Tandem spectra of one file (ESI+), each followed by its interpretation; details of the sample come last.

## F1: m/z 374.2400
STRONG [above 15% of base peak]: 70.066 [C4H8N+], 72.081 [C4H10N+], 84.081 [C5H10N+], 86.097 [C5H12N+], 129.102 [C6H13N2O+], 130.087 [C6H12NO2+], 143.118, 147.113 [C6H15N2O2+], 173.129 [C8H17N2O2+], 175.119 [C6H15N4O2+], 183.113 [C9H15N2O2+], 200.140 [C9H18N3O2+], 201.124 [C9H17N2O3+], 204.135, 357.216 [C16H29N4O5+ (loss of NH3)] | WEAK [below 15%]: 102.055 [C4H8NO2+], 141.102, 155.118 [C8H15N2O+], 158.093 [C6H12N3O2+], 185.165, 228.135 [C10H18N3O3+], 260.197 [C12H26N3O3+]
Call: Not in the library, but it fragments like glutaminylleucyllysine (CC(C)CC(NC(=O)C(N)CCC(N)=O)C(=O)NC(CCCCN)C(=O)O) offset by -14.0157 = -CH2. That gives C16H31N5O5 ([M+H]+). The scaffold is a hypothesis. Retention time: 0.3 min.

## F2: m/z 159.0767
STRONG [above 15% of base peak]: 70.066 [C4H8N+ (loss of C2H3NO3)], 113.071 [C5H9N2O+ (loss of CH2O2)], 114.055 [C5H8NO2+ (loss of CH3NO)], 159.077 [C6H11N2O3+ precursor] | WEAK [below 15%]: 55.055, 60.081 [C3H10N+ (loss of C3HNO3)], 71.069, 84.081, 86.060 [C4H8NO+ (loss of C2H3NO2)], 96.045, 101.060 [C5H9O2+ (loss of CH2N2O)], 112.087, 115.087 [C5H11N2O+ (loss of CO2)], 116.071 [C5H10NO2+ (loss of HNCO)]
Call: Composition C6H11N2O3+; not identified further. Likely class: Carboxylic acids and derivatives. Retention time: 0.3 min.

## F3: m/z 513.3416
STRONG [above 15% of base peak]: 70.066 [C4H8N+], 72.081 [C4H10N+], 84.081 [C5H10N+], 86.097 [C5H12N+], 110.072 [C5H8N3+], 127.087 [C6H11N2O+], 129.102 [C6H13N2O+], 130.087 [C6H12NO2+], 147.113 [C6H15N2O2+], 155.082 [C7H11N2O2+], 185.166 [C10H21N2O+], 226.156 [C11H20N3O2+], 244.165 [C11H22N3O3+], 301.187 [C13H25N4O4+], 513.341 [C24H45N6O6+ precursor] | WEAK [below 15%]: 84.045 [C4H6NO+], 136.076 [C8H10NO+], 141.102 [C7H13N2O+], 156.077 [C6H10N3O2+], 173.092 [C7H13N2O3+], 175.119 [C6H15N4O2+], 414.275
Call: Likely formula C24H44N6O6 ([M+H]+, ion C24H45N6O6+). Likely class: Polypeptides. Retention time: 0.5 min.

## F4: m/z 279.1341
STRONG [above 15% of base peak]: 70.066 [C4H8N+ pyrrolinium (proline/pyrrolidine immonium)], 116.071 [C5H10NO2+ (*N1CCCC1C(=O)O)], 136.076 [C8H10NO+ tyrosine immonium] | WEAK [below 15%]: 56.050, 72.081 [C4H10N+], 84.045 [C4H6NO+], 84.081 [C5H10N+], 86.097 [C5H12N+], 91.054 [C7H7+ benzyl/tropylium], 104.053, 114.055 [C5H8NO2+ (*N1CCCC1C(=O)O)], 119.049 [C8H7O+], 120.081 [C8H10N+ phenylalanine immonium], 129.102, 130.087, 133.032, 137.079, 147.044 [C9H7O2+], 147.113, 150.059, 262.108 [C14H16NO4+ (loss of NH3)], 279.134 [C14H19N2O4+ precursor]
Call: Neutral formula C14H18N2O4 ([M+H]+); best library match tyrosyl-proline, SMILES NC(Cc1ccc(O)cc1)C(=O)N1CCCC1C(=O)O. Class: Organic acids and derivatives / Carboxylic acids and derivatives. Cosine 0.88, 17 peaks. Retention time: 0.5 min.

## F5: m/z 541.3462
STRONG [above 15% of base peak]: 70.066 [C4H8N+], 72.081 [C4H10N+], 86.097 [C5H12N+], 116.071 [C5H10NO2+], 136.076 [C8H10NO+], 185.165 [C10H21N2O+], 197.104 [C8H13N4O2+], 223.108 [C11H15N2O3+], 541.345 [C24H45N8O6+ precursor] | WEAK [below 15%]: 84.045 [C4H6NO+], 110.072 [C5H8N3+], 112.087 [C5H10N3+], 115.087 [C5H11N2O+], 129.102 [C6H13N2O+], 147.113 [C6H15N2O2+], 156.077 [C6H10N3O2+], 172.109 [C7H14N3O2+], 178.086 [C10H12NO2+], 213.160 [C11H21N2O2+], 255.145 [C11H19N4O3+], 296.169, 444.294 [C19H38N7O5+ (loss of C5H7NO)]
Call: Likely formula C24H44N8O6 ([M+H]+, ion C24H45N8O6+). Likely class: Polypeptides. Retention time: 0.6 min.

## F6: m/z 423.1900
STRONG [above 15% of base peak]: 70.066 [C4H8N+], 72.081 [C4H10N+], 84.045 [C4H6NO+], 84.081 [C5H10N+], 86.097 [C5H12N+], 110.072 [C5H8N3+], 120.081 [C8H10N+], 127.087 [C6H11N2O+], 129.103 [C6H13N2O+], 130.050 [C5H8NO3+], 130.087 [C6H12NO2+], 136.076 [C8H10NO+], 147.077 [C5H11N2O3+], 147.113 [C6H15N2O2+], 155.082 [C7H11N2O2+], 242.114 [C10H16N3O4+], 249.160 [C14H21N2O2+] | WEAK [below 15%]: 60.045 [C2H6NO+], 101.071 [C4H9N2O+], 155.093 [C6H11N4O+], 165.102 [C9H13N2O+], 251.103 [C12H15N2O4+]
Call: Likely formula C19H26N4O7 ([M+H]+, ion C19H27N4O7+). Likely class: Polypeptides. Retention time: 0.7 min.
Chance of each structure for C19H26N4O7 [M+H]+: NCC(=O)N1CCCC1C(=O)NC(CO)C(=O)NC(Cc1ccc(O)cc1)C(=O)O (in silico), p=0.13; NCC(=O)N1CCCC1C(=O)NC(Cc1ccc(O)cc1)C(=O)NC(CO)C(=O)O (in silico), p=0.03; O=C(CNC(=O)C1CCCN1)NC(CO)C(=O)NC(Cc1ccc(O)cc1)C(=O)O (in silico), p=0.03; something else, p=0.81

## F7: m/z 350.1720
STRONG [above 15% of base peak]: 70.066 [C4H8N+], 72.081 [C4H10N+], 84.045 [C4H6NO+], 84.081 [C5H10N+], 86.097 [C5H12N+], 110.072 [C5H8N3+], 116.071 [C5H10NO2+], 120.081 [C8H10N+], 129.102 [C6H13N2O+], 141.103 [C7H13N2O+], 217.137 | WEAK [below 15%]: 60.045 [C2H6NO+], 74.061 [C3H8NO+], 102.055 [C4H8NO2+], 104.053, 136.076 [C8H10NO+], 140.070 [C7H10NO2+], 169.097 [C8H13N2O2+], 172.116, 173.128, 185.165, 244.166
Call: Likely formula C17H23N3O5 ([M+H]+, ion C17H24N3O5+). Retention time: 0.7 min.
Chance of each structure for C17H23N3O5 [M+H]+: Ala-Pro-Tyr, CC(N)C(=O)N1CCCC1C(=O)NC(Cc1ccc(O)cc1)C(=O)O, p=0.10; something else, p=0.90

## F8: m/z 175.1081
STRONG [above 15% of base peak]: 70.066 [C4H8N+], 72.081 [C4H10N+] | WEAK [below 15%]: 55.055, 60.056, 116.071 [C5H10NO2+ (loss of C2H5NO)], 130.098, 151.938, 158.093
Call: Likely formula C7H14N2O3 ([M+H]+, ion C7H15N2O3+). Likely class: Carboxylic acids and derivatives. Retention time: 1.2 min.
Chance of each structure for C7H14N2O3 [M+H]+: val-gly, CC(C)C(N)C(=O)NCC(=O)O, p=0.27; Gly-Val, CC(C)C(NC(=O)CN)C(=O)O, p=0.14; something else, p=0.59

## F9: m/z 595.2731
STRONG [above 15% of base peak]: 133.061 [C4H9N2O3+], 136.076 [C8H10NO+], 201.124 [C9H17N2O3+], 207.114 [C11H15N2O2+], 229.119 | WEAK [below 15%]: 53.052, 56.042, 86.097 [C5H12N+], 94.121, 97.949, 100.018, 108.031, 187.072, 204.098 [C7H14N3O4+], 392.183 [C19H26N3O6+], 548.902
Call: Likely formula C26H38N6O10 ([M+H]+, ion C26H39N6O10+). Likely class: Polypeptides. Retention time: 1.5 min.
Chance of each structure for C26H38N6O10 [M+H]+: CC(C)CC(NC(=O)C(N)CC(=O)O)C(=O)NC(Cc1ccc(O)cc1)C(=O)NC(C)C(=O)NC(CC(N)=O)C(=O)O (in silico), p=0.12; something else, p=0.88

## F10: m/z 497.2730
STRONG [above 15% of base peak]: 110.071 [C5H8N3+], 136.076 [C8H10NO+], 164.119 [C9H14N3+], 209.140 [C10H17N4O+], 237.136 [C11H17N4O2+] | WEAK [below 15%]: 52.985, 70.066 [C4H8N+], 72.081 [C4H10N+], 84.045, 86.097 [C5H12N+], 104.053, 129.103, 138.066, 173.128 [C8H17N2O2+], 201.124 [C9H17N2O3+], 218.903, 238.135, 348.168, 366.183, 464.382, 497.271 [C22H37N6O7+ precursor]
Call: Likely formula C22H36N6O7 ([M+H]+, ion C22H37N6O7+). Likely class: Polypeptides. Retention time: 1.9 min.
Chance of each structure for C22H36N6O7 [M+H]+: CCC(C)C(NC(=O)C(CCC(=O)O)NC(=O)C(NC(=O)C(N)Cc1cnc[nH]1)C(C)C)C(=O)O (in silico), p=0.09; CC(C)CC(NC(=O)C(CCC(=O)O)NC(=O)C(NC(=O)C(N)Cc1cnc[nH]1)C(C)C)C(=O)O (in silico), p=0.06; something else, p=0.85

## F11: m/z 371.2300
STRONG [above 15% of base peak]: 70.066 [C4H8N+], 72.081 [C4H10N+], 84.081 [C5H10N+], 86.097 [C5H12N+], 110.072 [C5H8N3+], 116.071 [C5H10NO2+], 129.102 [C6H13N2O+] | WEAK [below 15%]: 55.055 [C4H7+], 69.070 [C5H9+], 84.045 [C4H6NO+], 102.055 [C4H8NO2+], 115.087 [C5H11N2O+], 120.081 [C8H10N+], 130.087 [C6H12NO2+], 136.076 [C8H10NO+], 143.119 [C7H15N2O+], 157.098 [C7H13N2O2+], 158.092, 175.119 [C6H15N4O2+], 211.145 [C11H19N2O2+], 215.140, 256.166 [C12H22N3O3+]
Call: Likely formula C17H30N4O5 ([M+H]+, ion C17H31N4O5+). Likely class: Polypeptides. Retention time: 2.2 min.
Chance of each structure for C17H30N4O5 [M+H]+: CC(C)C(N)C(=O)NCC(=O)NC(C(=O)N1CCCC1C(=O)O)C(C)C (in silico), p=0.16; CC(C)C(NC(=O)CN)C(=O)NC(C(=O)N1CCCC1C(=O)O)C(C)C (in silico), p=0.04; something else, p=0.80

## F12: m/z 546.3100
STRONG [above 15% of base peak]: 70.066 [C4H8N+], 72.081 [C4H10N+], 74.060 [C3H8NO+], 84.045 [C4H6NO+], 84.081 [C5H10N+], 86.097 [C5H12N+], 102.055 [C4H8NO2+], 110.071 [C5H8N3+], 129.102 [C6H13N2O+], 136.076 [C8H10NO+], 145.097 [C6H13N2O2+], 173.093 [C7H13N2O3+], 187.145 [C9H19N2O2+], 215.140 [C10H19N2O3+] | WEAK [below 15%]: 101.071 [C4H9N2O+], 116.071 [C5H10NO2+], 120.081 [C8H10N+], 130.087 [C6H12NO2+], 173.129 [C8H17N2O2+], 197.129 [C10H17N2O2+], 201.124 [C9H17N2O3+], 326.170 [C15H24N3O5+]
Call: Likely formula C24H43N5O9 ([M+H]+, ion C24H44N5O9+). Retention time: 2.8 min.

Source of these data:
Organism or sample type: Mus musculus
Instrument: Q Exactive
Method: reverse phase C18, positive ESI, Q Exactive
Extract: methanol-water (1:1)
Data set: ABX 3D Mouse Plates 1-16
Tags: 3DMouse
